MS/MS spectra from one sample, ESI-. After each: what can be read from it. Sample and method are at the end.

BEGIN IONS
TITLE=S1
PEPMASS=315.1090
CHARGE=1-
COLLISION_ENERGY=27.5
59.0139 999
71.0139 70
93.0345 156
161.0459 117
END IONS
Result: Level 2: phenylglucoside | C12H16O6 | [M+CH3COO]- | OCC1OC(Oc2ccccc2)C(O)C(O)C1O A positional isomer or stereoisomer could give the same spectrum.
Peak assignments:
- 161.0459 C6H9O5-
- 93.0345 C6H5O-
- 71.0139 C3H3O2-
- 59.0139 C2H3O2-

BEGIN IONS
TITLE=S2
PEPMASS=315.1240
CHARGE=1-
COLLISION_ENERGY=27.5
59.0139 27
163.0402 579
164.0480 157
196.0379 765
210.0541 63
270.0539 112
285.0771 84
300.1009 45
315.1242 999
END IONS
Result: Likely formula C18H20O5 ([M-H]-, ion C18H19O5-).
Peak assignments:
- 315.1242 precursor
- 285.0771 C16H13O5-
- 196.0379 C9H8O5-•
- 164.0480 C9H8O3-•
- 163.0402 C9H7O3-

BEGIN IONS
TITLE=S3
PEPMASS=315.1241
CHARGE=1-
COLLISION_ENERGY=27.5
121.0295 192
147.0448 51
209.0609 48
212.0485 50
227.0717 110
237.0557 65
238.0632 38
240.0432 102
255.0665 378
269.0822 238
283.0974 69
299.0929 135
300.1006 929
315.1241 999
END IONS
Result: Likely formula C18H20O5 ([M-H]-, ion C18H19O5-).
Peak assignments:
- 315.1241 precursor
- 300.1006 C17H16O5-•
- 299.0929 C17H15O5-
- 283.0974 C17H15O4-
- 269.0822 C16H13O4-
- 255.0665 C15H11O4-
- 240.0432 C14H8O4-•
- 237.0557 C15H9O3-
- 227.0717 C14H11O3-
- 209.0609 C14H9O2-
- 147.0448 C9H7O2-
- 121.0295 C7H5O2-

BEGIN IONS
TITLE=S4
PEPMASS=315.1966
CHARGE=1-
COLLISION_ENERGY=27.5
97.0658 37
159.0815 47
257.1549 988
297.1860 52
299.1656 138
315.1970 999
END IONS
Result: Likely formula C20H28O3 ([M-H]-, ion C20H27O3-).
Peak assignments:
- 315.1970 precursor
- 299.1656 C19H23O3-
- 297.1860 C20H25O2-
- 257.1549 C17H21O2-
- 159.0815 C11H11O-

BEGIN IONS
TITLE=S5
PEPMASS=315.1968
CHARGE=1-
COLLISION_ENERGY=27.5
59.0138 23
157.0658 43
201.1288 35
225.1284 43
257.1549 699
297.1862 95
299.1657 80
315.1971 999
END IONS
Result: Likely formula C20H28O3 ([M-H]-, ion C20H27O3-). Likely class: Prenol lipids.
Peak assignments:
- 315.1971 precursor
- 299.1657 C19H23O3-
- 297.1862 C20H25O2-
- 257.1549 C17H21O2-
- 225.1284 C16H17O-
- 201.1288 C14H17O-
- 157.0658 C11H9O-

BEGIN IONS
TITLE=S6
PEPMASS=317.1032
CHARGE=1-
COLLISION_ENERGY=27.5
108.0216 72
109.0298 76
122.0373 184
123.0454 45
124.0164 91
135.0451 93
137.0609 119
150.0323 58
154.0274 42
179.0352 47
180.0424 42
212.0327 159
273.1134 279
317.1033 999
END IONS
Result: Likely formula C17H18O6 ([M-H]-, ion C17H17O6-).
Peak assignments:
- 317.1033 precursor
- 273.1134 C16H17O4-
- 212.0327 C9H8O6-•
- 180.0424 C9H8O4-•
- 179.0352 C9H7O4-
- 154.0274 C7H6O4-•
- 150.0323 C8H6O3-•
- 137.0609 C8H9O2-
- 135.0451 C8H7O2-
- 124.0164 C6H4O3-•
- 123.0454 C7H7O2-
- 122.0373 C7H6O2-•
- 109.0298 C6H5O2-
- 108.0216 C6H4O2-•

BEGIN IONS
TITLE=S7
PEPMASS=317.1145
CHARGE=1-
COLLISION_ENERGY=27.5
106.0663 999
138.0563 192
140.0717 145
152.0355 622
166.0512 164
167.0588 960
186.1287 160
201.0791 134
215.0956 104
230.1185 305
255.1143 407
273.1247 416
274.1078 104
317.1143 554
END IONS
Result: Likely formula C16H18N2O5 ([M-H]-, ion C16H17N2O5-).
Peak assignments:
- 317.1143 precursor
- 274.1078 C15H16NO4-
- 273.1247 C15H17N2O3-
- 255.1143 C15H15N2O2-
- 230.1185 C14H16NO2-
- 215.0956 C13H13NO2-•
- 201.0791 C12H11NO2-•
- 186.1287 C13H16N-
- 167.0588 C8H9NO3-•
- 166.0512 C8H8NO3-
- 152.0355 C7H6NO3-
- 140.0717 C7H10NO2-
- 138.0563 C7H8NO2-
- 106.0663 C7H8N-

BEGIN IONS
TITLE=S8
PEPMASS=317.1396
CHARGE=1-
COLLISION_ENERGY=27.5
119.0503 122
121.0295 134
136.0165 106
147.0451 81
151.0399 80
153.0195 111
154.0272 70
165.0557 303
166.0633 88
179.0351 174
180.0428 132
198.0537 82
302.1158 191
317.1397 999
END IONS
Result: Likely formula C18H22O5 ([M-H]-, ion C18H21O5-).
Possible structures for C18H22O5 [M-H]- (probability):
- Erianin, COc1ccc(CCc2cc(OC)c(OC)c(OC)c2)cc1O (0.06)
- 3-[1-hydroxy-3-(3,4,5-trimethoxyphenyl)propyl]phenol, COc1cc(CCC(O)c2cccc(O)c2)cc(OC)c1OC (0.04)
- 3-[1-hydroxy-3-(2,3,4-trimethoxyphenyl)propyl]phenol, COc1ccc(CCC(O)c2cccc(O)c2)c(OC)c1OC (0.04)
- something else (0.86)
Peak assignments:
- 317.1397 precursor
- 302.1158 C17H18O5-•
- 198.0537 C9H10O5-•
- 180.0428 C9H8O4-•
- 179.0351 C9H7O4-
- 166.0633 C9H10O3-•
- 165.0557 C9H9O3-
- 154.0272 C7H6O4-•
- 153.0195 C7H5O4-
- 151.0399 C8H7O3-
- 147.0451 C9H7O2-
- 136.0165 C7H4O3-•
- 121.0295 C7H5O2-
- 119.0503 C8H7O-

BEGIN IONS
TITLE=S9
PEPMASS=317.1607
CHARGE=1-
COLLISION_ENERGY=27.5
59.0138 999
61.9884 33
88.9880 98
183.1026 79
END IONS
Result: Ion formula probably C15H25O7-.
Peak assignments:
- 183.1026 C10H15O3-
- 88.9880 C2HO4-
- 59.0138 C2H3O2-

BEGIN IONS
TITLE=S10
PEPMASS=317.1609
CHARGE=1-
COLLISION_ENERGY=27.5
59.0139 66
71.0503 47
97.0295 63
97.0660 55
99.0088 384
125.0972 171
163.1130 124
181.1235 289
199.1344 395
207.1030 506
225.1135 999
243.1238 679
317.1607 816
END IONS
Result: The ion is C15H25O7-.
Peak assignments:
- 317.1607 precursor
- 243.1238 C12H19O5-
- 225.1135 C12H17O4-
- 207.1030 C12H15O3-
- 199.1344 C11H19O3-
- 181.1235 C11H17O2-
- 163.1130 C11H15O-
- 125.0972 C8H13O-
- 99.0088 C4H3O3-
- 97.0660 C6H9O-
- 97.0295 C5H5O2-
- 71.0503 C4H7O-
- 59.0139 C2H3O2-

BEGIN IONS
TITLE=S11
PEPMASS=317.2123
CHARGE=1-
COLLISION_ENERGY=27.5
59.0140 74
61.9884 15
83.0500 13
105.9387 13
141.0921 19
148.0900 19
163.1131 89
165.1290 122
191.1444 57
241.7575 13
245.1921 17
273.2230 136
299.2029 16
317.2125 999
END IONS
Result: The ion is C20H29O3-.
Peak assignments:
- 317.2125 precursor
- 299.2029 C20H27O2-
- 273.2230 C19H29O-
- 245.1921 C17H25O-
- 191.1444 C13H19O-
- 165.1290 C11H17O-
- 163.1131 C11H15O-
- 148.0900 C10H12O-•
- 141.0921 C8H13O2-
- 83.0500 C5H7O-
- 59.0140 C2H3O2-

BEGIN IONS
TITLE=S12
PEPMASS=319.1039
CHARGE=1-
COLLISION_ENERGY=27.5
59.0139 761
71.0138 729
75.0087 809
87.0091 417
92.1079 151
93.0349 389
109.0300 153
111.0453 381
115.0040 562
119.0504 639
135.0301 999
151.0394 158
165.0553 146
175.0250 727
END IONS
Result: Formula only (level 4): ion C13H19O9-; adduct uncertain.
Peak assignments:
- 175.0250 C6H7O6-
- 165.0553 C9H9O3-
- 151.0394 C8H7O3-
- 135.0301 C4H7O5-
- 119.0504 C8H7O-
- 115.0040 C4H3O4-
- 111.0453 C6H7O2-
- 109.0300 C6H5O2-
- 93.0349 C6H5O-
- 87.0091 C3H3O3-
- 75.0087 C2H3O3-
- 71.0138 C3H3O2-
- 59.0139 C2H3O2-

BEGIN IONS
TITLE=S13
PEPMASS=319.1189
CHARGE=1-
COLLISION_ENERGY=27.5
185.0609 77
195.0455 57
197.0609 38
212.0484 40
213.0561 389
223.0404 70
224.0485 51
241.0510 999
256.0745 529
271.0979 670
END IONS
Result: The ion is C17H19O6-.
Peak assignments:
- 271.0979 C16H15O4-
- 256.0745 C15H12O4-•
- 241.0510 C14H9O4-
- 213.0561 C13H9O3-
- 185.0609 C12H9O2-

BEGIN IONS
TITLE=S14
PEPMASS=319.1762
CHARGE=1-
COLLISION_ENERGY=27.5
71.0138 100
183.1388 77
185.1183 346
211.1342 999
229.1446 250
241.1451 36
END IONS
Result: Ion formula probably C15H27O7-.
Peak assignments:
- 229.1446 C12H21O4-
- 211.1342 C12H19O3-
- 185.1183 C10H17O3-
- 183.1388 C11H19O2-
- 71.0138 C3H3O2-

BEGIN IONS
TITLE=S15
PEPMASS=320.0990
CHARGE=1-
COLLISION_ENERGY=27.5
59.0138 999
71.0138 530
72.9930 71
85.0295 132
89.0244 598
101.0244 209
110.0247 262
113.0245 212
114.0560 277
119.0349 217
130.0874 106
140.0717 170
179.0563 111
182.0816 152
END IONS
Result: Ion formula probably C12H18NO9-.
Peak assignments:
- 182.0816 C9H12NO3-
- 179.0563 C6H11O6-
- 140.0717 C7H10NO2-
- 130.0874 C6H12NO2-
- 119.0349 C4H7O4-
- 114.0560 C5H8NO2-
- 113.0245 C5H5O3-
- 110.0247 C5H4NO2-
- 101.0244 C4H5O3-
- 89.0244 C3H5O3-
- 85.0295 C4H5O2-
- 72.9930 C2HO3-
- 71.0138 C3H3O2-
- 59.0138 C2H3O2-

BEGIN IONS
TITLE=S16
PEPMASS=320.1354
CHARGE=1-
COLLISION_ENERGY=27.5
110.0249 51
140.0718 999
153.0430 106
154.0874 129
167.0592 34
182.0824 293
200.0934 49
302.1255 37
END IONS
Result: Ion formula probably C13H22NO8-.
Peak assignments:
- 200.0934 C9H14NO4-
- 182.0824 C9H12NO3-
- 154.0874 C8H12NO2-
- 153.0430 C7H7NO3-•
- 140.0718 C7H10NO2-
- 110.0249 C5H4NO2-

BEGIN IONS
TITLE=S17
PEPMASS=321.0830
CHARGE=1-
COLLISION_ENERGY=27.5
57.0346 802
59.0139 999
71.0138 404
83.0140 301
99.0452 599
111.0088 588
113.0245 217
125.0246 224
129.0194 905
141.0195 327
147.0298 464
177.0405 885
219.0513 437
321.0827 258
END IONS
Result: Likely formula C12H18O10 ([M-H]-, ion C12H17O10-).
Peak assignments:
- 321.0827 precursor
- 219.0513 C8H11O7-
- 177.0405 C6H9O6-
- 147.0298 C5H7O5-
- 141.0195 C6H5O4-
- 129.0194 C5H5O4-
- 125.0246 C6H5O3-
- 113.0245 C5H5O3-
- 111.0088 C5H3O3-
- 99.0452 C5H7O2-
- 83.0140 C4H3O2-
- 71.0138 C3H3O2-
- 59.0139 C2H3O2-
- 57.0346 C3H5O-

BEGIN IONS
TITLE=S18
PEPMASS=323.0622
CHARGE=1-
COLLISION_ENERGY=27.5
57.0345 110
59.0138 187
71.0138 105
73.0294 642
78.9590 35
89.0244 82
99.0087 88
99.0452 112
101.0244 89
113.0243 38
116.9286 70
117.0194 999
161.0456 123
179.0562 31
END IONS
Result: Likely formula C11H16O11 ([M-H]-, ion C11H15O11-).
Peak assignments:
- 161.0456 C6H9O5-
- 117.0194 C4H5O4-
- 101.0244 C4H5O3-
- 99.0452 C5H7O2-
- 99.0087 C4H3O3-
- 89.0244 C3H5O3-
- 73.0294 C3H5O2-
- 71.0138 C3H3O2-
- 59.0138 C2H3O2-
- 57.0345 C3H5O-

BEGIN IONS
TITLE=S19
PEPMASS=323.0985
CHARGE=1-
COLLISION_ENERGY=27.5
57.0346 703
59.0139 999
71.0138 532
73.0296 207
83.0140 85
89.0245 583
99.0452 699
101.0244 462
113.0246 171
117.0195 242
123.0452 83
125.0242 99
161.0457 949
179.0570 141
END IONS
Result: The ion is C12H19O10-.
Peak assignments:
- 179.0570 C6H11O6-
- 161.0457 C6H9O5-
- 125.0242 C6H5O3-
- 123.0452 C7H7O2-
- 117.0195 C4H5O4-
- 113.0246 C5H5O3-
- 101.0244 C4H5O3-
- 99.0452 C5H7O2-
- 89.0245 C3H5O3-
- 83.0140 C4H3O2-
- 73.0296 C3H5O2-
- 71.0138 C3H3O2-
- 59.0139 C2H3O2-
- 57.0346 C3H5O-

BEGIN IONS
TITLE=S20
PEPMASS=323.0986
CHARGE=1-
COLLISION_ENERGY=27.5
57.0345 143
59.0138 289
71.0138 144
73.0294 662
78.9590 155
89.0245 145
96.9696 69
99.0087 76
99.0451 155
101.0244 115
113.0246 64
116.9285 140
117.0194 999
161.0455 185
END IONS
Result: Likely formula C12H20O10 ([M-H]-, ion C12H19O10-).
Peak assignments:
- 161.0455 C6H9O5-
- 117.0194 C4H5O4-
- 113.0246 C5H5O3-
- 101.0244 C4H5O3-
- 99.0451 C5H7O2-
- 99.0087 C4H3O3-
- 89.0245 C3H5O3-
- 73.0294 C3H5O2-
- 71.0138 C3H3O2-
- 59.0138 C2H3O2-
- 57.0345 C3H5O-

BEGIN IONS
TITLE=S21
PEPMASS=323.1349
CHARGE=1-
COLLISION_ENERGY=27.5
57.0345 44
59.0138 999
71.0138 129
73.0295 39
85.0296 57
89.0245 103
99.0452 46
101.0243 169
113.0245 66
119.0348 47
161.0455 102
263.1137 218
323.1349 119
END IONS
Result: The ion is C13H23O9-.
Peak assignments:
- 323.1349 precursor
- 263.1137 C11H19O7-
- 161.0455 C6H9O5-
- 119.0348 C4H7O4-
- 113.0245 C5H5O3-
- 101.0243 C4H5O3-
- 99.0452 C5H7O2-
- 89.0245 C3H5O3-
- 85.0296 C4H5O2-
- 71.0138 C3H3O2-
- 59.0138 C2H3O2-
- 57.0345 C3H5O-

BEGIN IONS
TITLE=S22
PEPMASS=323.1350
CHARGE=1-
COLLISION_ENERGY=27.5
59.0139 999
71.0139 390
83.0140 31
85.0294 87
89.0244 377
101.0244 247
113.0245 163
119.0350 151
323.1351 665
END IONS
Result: Likely formula C13H24O9 ([M-H]-, ion C13H23O9-).
Peak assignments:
- 323.1351 precursor
- 119.0350 C4H7O4-
- 113.0245 C5H5O3-
- 101.0244 C4H5O3-
- 89.0244 C3H5O3-
- 85.0294 C4H5O2-
- 71.0139 C3H3O2-
- 59.0139 C2H3O2-

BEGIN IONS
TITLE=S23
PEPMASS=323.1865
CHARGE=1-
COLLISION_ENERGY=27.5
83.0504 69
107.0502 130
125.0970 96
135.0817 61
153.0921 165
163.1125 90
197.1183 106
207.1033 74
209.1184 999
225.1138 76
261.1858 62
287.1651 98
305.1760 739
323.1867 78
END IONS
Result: The ion is C18H27O5-.
Peak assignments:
- 323.1867 precursor
- 305.1760 C18H25O4-
- 287.1651 C18H23O3-
- 261.1858 C17H25O2-
- 225.1138 C12H17O4-
- 209.1184 C12H17O3-
- 207.1033 C12H15O3-
- 197.1183 C11H17O3-
- 163.1125 C11H15O-
- 153.0921 C9H13O2-
- 135.0817 C9H11O-
- 125.0970 C8H13O-
- 107.0502 C7H7O-
- 83.0504 C5H7O-

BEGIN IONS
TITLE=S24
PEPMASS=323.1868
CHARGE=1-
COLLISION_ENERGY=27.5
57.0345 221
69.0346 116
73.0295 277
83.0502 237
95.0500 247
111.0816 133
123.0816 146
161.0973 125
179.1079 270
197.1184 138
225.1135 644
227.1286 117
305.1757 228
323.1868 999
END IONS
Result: Ion formula probably C18H27O5-.
Peak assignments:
- 323.1868 precursor
- 305.1757 C18H25O4-
- 227.1286 C12H19O4-
- 225.1135 C12H17O4-
- 197.1184 C11H17O3-
- 179.1079 C11H15O2-
- 161.0973 C11H13O-
- 123.0816 C8H11O-
- 111.0816 C7H11O-
- 95.0500 C6H7O-
- 83.0502 C5H7O-
- 73.0295 C3H5O2-
- 69.0346 C4H5O-
- 57.0345 C3H5O-

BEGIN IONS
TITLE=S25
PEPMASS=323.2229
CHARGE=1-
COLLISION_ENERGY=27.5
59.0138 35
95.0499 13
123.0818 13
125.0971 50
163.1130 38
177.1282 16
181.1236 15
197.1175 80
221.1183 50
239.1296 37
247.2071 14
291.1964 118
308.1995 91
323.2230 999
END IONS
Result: Likely formula C19H32O4 ([M-H]-, ion C19H31O4-).
Peak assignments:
- 323.2230 precursor
- 308.1995 C18H28O4-•
- 291.1964 C18H27O3-
- 247.2071 C17H27O-
- 239.1296 C13H19O4-
- 221.1183 C13H17O3-
- 197.1175 C11H17O3-
- 181.1236 C11H17O2-
- 177.1282 C12H17O-
- 163.1130 C11H15O-
- 125.0971 C8H13O-
- 123.0818 C8H11O-
- 95.0499 C6H7O-
- 59.0138 C2H3O2-

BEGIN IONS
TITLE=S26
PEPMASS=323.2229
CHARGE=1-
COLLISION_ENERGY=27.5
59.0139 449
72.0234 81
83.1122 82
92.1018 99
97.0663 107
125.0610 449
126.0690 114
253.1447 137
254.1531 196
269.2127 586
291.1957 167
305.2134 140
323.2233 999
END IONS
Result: Likely formula C19H32O4 ([M-H]-, ion C19H31O4-).
Peak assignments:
- 323.2233 precursor
- 305.2134 C19H29O3-
- 291.1957 C18H27O3-
- 269.2127 C16H29O3-
- 254.1531 C14H22O4-•
- 253.1447 C14H21O4-
- 125.0610 C7H9O2-
- 97.0663 C6H9O-
- 59.0139 C2H3O2-

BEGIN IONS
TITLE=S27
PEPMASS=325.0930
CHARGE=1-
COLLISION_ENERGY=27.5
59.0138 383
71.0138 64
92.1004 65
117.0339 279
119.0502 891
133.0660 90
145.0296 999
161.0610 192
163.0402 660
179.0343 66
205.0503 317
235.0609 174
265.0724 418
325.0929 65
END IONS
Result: The ion is C15H17O8-. Likely class: Cinnamic acids and derivatives.
Peak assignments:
- 325.0929 precursor
- 265.0724 C13H13O6-
- 235.0609 C12H11O5-
- 205.0503 C11H9O4-
- 179.0343 C9H7O4-
- 163.0402 C9H7O3-
- 161.0610 C10H9O2-
- 145.0296 C9H5O2-
- 133.0660 C9H9O-
- 119.0502 C8H7O-
- 117.0339 C8H5O-
- 71.0138 C3H3O2-
- 59.0138 C2H3O2-

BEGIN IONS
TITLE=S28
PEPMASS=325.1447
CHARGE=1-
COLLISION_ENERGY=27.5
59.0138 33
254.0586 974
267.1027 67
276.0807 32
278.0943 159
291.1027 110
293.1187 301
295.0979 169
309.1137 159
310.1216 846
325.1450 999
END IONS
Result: Likely formula C20H22O4 ([M-H]-, ion C20H21O4-).
Peak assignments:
- 325.1450 precursor
- 310.1216 C19H18O4-•
- 309.1137 C19H17O4-
- 295.0979 C18H15O4-
- 293.1187 C19H17O3-
- 291.1027 C19H15O3-
- 278.0943 C18H14O3-•
- 267.1027 C17H15O3-
- 254.0586 C15H10O4-•

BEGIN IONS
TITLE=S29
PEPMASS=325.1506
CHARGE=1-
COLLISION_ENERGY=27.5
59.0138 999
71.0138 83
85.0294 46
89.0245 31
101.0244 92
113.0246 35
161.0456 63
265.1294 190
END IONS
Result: The ion is C13H25O9-.
Peak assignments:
- 265.1294 C11H21O7-
- 161.0456 C6H9O5-
- 101.0244 C4H5O3-
- 85.0294 C4H5O2-
- 71.0138 C3H3O2-
- 59.0138 C2H3O2-

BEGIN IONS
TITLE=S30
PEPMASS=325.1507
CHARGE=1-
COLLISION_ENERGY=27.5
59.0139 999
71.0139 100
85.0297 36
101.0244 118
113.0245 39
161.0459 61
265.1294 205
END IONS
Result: The ion is C13H25O9-.
Peak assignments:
- 265.1294 C11H21O7-
- 161.0459 C6H9O5-
- 101.0244 C4H5O3-
- 71.0139 C3H3O2-
- 59.0139 C2H3O2-

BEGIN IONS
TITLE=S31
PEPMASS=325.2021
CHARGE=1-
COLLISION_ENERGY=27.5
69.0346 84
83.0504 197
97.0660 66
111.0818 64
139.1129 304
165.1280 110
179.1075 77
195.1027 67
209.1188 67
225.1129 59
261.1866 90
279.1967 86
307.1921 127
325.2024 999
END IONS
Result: The ion is C18H29O5-.
Peak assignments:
- 325.2024 precursor
- 307.1921 C18H27O4-
- 279.1967 C17H27O3-
- 261.1866 C17H25O2-
- 225.1129 C12H17O4-
- 209.1188 C12H17O3-
- 195.1027 C11H15O3-
- 179.1075 C11H15O2-
- 165.1280 C11H17O-
- 139.1129 C9H15O-
- 111.0818 C7H11O-
- 97.0660 C6H9O-
- 83.0504 C5H7O-
- 69.0346 C4H5O-

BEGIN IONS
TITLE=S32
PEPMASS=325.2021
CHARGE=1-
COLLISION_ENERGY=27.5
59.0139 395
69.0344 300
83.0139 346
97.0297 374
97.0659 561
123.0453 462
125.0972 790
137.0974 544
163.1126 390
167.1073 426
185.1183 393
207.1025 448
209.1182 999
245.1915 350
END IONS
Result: The ion is C18H29O5-.
Peak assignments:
- 245.1915 C17H25O-
- 209.1182 C12H17O3-
- 207.1025 C12H15O3-
- 185.1183 C10H17O3-
- 167.1073 C10H15O2-
- 163.1126 C11H15O-
- 137.0974 C9H13O-
- 125.0972 C8H13O-
- 123.0453 C7H7O2-
- 97.0659 C6H9O-
- 97.0297 C5H5O2-
- 83.0139 C4H3O2-
- 69.0344 C4H5O-
- 59.0139 C2H3O2-

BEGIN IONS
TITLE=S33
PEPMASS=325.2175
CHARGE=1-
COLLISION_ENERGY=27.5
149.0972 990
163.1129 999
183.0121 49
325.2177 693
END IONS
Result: Likely formula C22H30O2 ([M-H]-, ion C22H29O2-).
Possible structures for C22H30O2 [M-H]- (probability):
- Cc1cc(Cc2cc(C)cc(C(C)(C)C)c2O)c(O)c(C(C)C)c1 (0.19)
- Cc1cc(Cc2cccc(C(C)(C)C)c2O)c(O)c(C(C)(C)C)c1 (0.05)
- Cc1cc(Cc2cc(C(C)(C)C)ccc2O)c(O)c(C(C)(C)C)c1 (0.04)
- Cc1cc(O)c(C(C)C)cc1Cc1cc(C(C)(C)C)c(O)cc1C (0.03)
- Cc1cc(C(C)(C)C)cc(Cc2cc(C(C)(C)C)ccc2O)c1O (in silico) (0.03)
- something else (0.66)
Peak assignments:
- 325.2177 precursor
- 163.1129 C11H15O-
- 149.0972 C10H13O-

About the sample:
Study organism: Cycas revoluta
Instrument: Q Exactive
Dataset: Reference metabolome of Cycas revoluta, several tissues, redundant spectra removed
